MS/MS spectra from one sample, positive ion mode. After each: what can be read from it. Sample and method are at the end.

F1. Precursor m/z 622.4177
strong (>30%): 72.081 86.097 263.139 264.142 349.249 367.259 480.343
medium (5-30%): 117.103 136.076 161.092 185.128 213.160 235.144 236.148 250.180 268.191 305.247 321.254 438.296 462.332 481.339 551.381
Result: Fragment formulas: 480.343 C26H46N3O5+, 367.259 C20H35N2O4+, 349.249 C20H33N2O3+, 263.139 C14H19N2O3+, 86.097 C5H12N+, 72.081 C4H10N+. C32H56N5O7+; most likely C32H55N5O7 as [M+H]+. No structure assigned. Class: Peptidomimetics. Retention time: 44.6 min.

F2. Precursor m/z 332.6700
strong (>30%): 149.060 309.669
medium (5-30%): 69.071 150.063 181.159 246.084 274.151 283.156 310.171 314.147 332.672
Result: Unknown. Retention time: 44.2 min.

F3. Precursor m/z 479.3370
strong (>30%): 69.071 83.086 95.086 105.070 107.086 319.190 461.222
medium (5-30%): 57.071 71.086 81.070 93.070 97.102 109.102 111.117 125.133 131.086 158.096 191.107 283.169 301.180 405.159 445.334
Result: Main product ions: 83.086 C6H11+, 69.071 C5H9+. Ion formula C28H47O6+; adduct and structure open. Class: Steroids and steroid derivatives. Retention time: 44.7 min.

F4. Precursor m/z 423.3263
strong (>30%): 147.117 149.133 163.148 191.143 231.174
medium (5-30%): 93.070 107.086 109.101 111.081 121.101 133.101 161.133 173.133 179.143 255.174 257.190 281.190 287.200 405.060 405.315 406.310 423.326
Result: Ion formula C29H43O2+; adduct and structure open. Retention time: 44.2 min.

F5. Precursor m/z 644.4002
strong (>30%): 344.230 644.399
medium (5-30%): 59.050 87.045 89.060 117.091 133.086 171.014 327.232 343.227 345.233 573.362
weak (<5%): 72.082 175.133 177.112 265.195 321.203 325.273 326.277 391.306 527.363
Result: C32H55N5NaO7+; most likely C32H55N5O7 as [M+Na]+. No structure assigned. Class: Peptidomimetics. This ion alone may not settle the call. Retention time: 44.3 min.

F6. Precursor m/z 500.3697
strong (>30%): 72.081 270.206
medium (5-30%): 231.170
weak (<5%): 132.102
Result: Fragment formulas: 270.206 C15H28NO3+, 231.170 C11H23N2O3+, 132.102 C6H14NO2+, 72.081 C4H10N+. Ion formula C26H50N3O6+; adduct and structure open. Retention time: 44.8 min.

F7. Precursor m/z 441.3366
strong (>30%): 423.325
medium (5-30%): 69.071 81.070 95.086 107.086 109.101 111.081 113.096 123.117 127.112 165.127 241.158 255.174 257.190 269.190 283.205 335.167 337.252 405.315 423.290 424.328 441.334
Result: Main product ions: 423.325 C29H43O2+, 127.112 C8H15O+. Ion formula C29H45O3+; adduct and structure open. Retention time: 44.5 min.

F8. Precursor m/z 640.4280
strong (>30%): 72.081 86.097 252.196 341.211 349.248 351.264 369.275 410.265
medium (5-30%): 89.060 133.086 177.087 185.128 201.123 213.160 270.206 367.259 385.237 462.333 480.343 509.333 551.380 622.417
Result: C32H58N5O8+; most likely C32H57N5O8 as [M+H]+. No structure assigned. Class: Peptidomimetics. Retention time: 44.5 min.

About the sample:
Species: Aspergillus nidulans
Acquired on: Q Exactive
Preparation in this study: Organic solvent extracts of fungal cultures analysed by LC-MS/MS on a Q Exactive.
This injection: strain: FGSC A4; genotype: wild type; extract: organic solvent extract
Project: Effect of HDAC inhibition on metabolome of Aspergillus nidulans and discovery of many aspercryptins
